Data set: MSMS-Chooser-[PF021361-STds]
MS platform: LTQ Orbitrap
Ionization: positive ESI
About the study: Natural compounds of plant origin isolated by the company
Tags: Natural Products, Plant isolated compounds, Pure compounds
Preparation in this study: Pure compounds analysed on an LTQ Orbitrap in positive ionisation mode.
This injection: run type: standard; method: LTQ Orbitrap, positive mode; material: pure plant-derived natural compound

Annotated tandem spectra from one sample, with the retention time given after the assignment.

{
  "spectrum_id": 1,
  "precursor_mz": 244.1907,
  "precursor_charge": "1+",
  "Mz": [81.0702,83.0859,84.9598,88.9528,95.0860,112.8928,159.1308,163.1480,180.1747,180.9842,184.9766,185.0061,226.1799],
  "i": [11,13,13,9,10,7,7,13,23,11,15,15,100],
  "label": ["C6H9+","C6H11+","","","C7H11+","","","C12H19+","C12H22N+","","","","C13H24NO2+"]
}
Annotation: [M+H]+ of C13H25NO3. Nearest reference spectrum N-Undecanoylglycine, CCCCCCCCCCC(=O)NCC(=O)O; the fit is partial, so an isomer is as likely. Chain isomers are possible. Elutes at 160 s.

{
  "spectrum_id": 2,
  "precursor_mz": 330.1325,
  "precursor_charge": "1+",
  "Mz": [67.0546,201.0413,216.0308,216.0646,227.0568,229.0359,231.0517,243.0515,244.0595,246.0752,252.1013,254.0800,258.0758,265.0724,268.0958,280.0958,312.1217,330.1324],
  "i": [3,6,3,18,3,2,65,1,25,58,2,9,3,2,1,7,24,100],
  "label": ["C5H7+","","C11H6NO4+","C12H10NO3+","","","","","C13H10NO4+","C13H12NO4+","","C15H12NO3+","C14H12NO4+","","","C17H14NO3+","C18H18NO4+","C18H20NO5+ (precursor)"]
}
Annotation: C18H20NO5+; most likely C18H19NO5 as [M+H]+. No structure assigned. Estimated probability 0.97. Elutes at 171 s.
Ranked candidates: 18% C=C(C)C(O)COc1ccc2c(OC)c3ccoc3nc2c1OC as [M+H]+; 7% Evoxine, COc1c2ccoc2nc2c(OC)c(OCC(O)C(C)(C)O)ccc12 as [M+H-H2O]+; 75% none of these

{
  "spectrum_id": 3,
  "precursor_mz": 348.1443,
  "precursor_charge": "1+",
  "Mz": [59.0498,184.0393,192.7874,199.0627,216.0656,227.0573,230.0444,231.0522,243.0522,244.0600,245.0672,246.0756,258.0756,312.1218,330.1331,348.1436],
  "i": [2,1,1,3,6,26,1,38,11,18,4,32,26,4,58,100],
  "label": ["","","","","C12H10NO3+","","C12H8NO4+","","","C13H10NO4+ (piece *Oc1ccc2c(OC)c3ccoc3nc2c1OC)","","C13H12NO4+ (piece *Oc1ccc2c(OC)c3ccoc3nc2c1OC)","C14H12NO4+ (piece *COc1ccc2c(OC)c3ccoc3nc2c1OC)","C18H18NO4+","C18H20NO5+","C18H22NO6+ (precursor)"]
}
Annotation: Putatively Evoxine (C18H21NO6, [M+H]+): COc1c2ccoc2nc2c(OC)c(OCC(O)C(C)(C)O)ccc12. Elutes at 130 s.

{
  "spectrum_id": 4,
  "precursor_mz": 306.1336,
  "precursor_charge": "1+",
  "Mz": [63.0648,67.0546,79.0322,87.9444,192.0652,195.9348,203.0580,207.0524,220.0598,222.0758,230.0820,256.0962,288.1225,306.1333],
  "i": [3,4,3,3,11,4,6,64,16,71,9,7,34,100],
  "label": ["","C5H7+","","","C10H10NO3+","","","","C11H10NO4+","C11H12NO4+","C13H12NO3+","C15H14NO3+","C16H18NO4+","C16H20NO5+ (precursor)"]
}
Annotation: C16H20NO5+; most likely C16H19NO5 as [M+H]+. No structure assigned. Likely class: Quinolines and derivatives. Estimated probability 0.91. Elutes at 141 s.

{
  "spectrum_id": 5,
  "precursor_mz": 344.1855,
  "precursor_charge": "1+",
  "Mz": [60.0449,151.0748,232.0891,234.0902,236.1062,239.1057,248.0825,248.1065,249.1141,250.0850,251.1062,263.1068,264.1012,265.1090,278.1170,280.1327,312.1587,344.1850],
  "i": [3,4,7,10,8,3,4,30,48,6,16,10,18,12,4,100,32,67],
  "label": ["","","","","","","","C17H14NO+","C14H17O4+","","C17H15O2+","C18H15O2+","C17H14NO2+","","","C18H18NO2+","C19H22NO3+","C20H26NO4+ (precursor)"]
}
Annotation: Ion formula C20H26NO4+; adduct and structure open. Estimated probability 0.97. Elutes at 95 s.

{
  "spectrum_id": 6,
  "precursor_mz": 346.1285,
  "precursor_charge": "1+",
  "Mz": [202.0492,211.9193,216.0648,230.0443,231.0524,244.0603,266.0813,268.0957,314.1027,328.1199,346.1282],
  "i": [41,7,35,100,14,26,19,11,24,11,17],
  "label": ["C11H8NO3+","","C12H10NO3+","C12H8NO4+","","C13H10NO4+","C16H12NO3+","C16H14NO3+","C17H16NO5+","C18H18NO5+","C18H20NO6+ (precursor)"]
}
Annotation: C18H20NO6+; most likely C18H19NO6 as [M+H]+. No structure assigned. Estimated probability 0.93. Elutes at 165 s.

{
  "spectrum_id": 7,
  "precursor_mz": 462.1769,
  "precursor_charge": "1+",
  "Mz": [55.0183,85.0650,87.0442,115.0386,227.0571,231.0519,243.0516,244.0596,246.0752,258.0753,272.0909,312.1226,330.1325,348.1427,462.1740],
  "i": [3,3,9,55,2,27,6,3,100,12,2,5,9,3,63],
  "label": ["","","C4H7O2+","C5H7O3+","","C9H11O7+","C10H11O7+","","C13H12NO4+","C14H12NO4+","","C18H18NO4+","C18H20NO5+","","C23H28NO9+ (precursor)"]
}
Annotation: C23H28NO9+; most likely C23H27NO9 as [M+H]+. No structure assigned. Estimated probability 0.93. Elutes at 171 s.
Ranked candidates for C23H27NO9 [M+H]+: 11% COC(=O)CCC(=O)OC(COc1ccc2c(OC)c3ccoc3nc2c1OC)C(C)(C)O (in silico); 89% none of these

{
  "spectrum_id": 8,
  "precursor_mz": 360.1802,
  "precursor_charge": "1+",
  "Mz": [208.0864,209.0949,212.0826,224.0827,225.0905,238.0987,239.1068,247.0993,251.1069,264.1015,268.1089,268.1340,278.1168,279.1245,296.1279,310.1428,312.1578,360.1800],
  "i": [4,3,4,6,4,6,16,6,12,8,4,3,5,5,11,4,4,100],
  "label": ["","C15H13O+","","","C15H13O2+","","C16H15O2+","","C17H15O2+","C17H14NO2+","","C17H18NO2+","C18H16NO2+","C15H19O5+","C18H18NO3+","C19H20NO3+","C19H22NO3+","C20H26NO5+ (precursor)"]
}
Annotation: C20H26NO5+; most likely C20H25NO5 as [M+H]+. No structure assigned. Estimated probability 0.94. Elutes at 96 s.
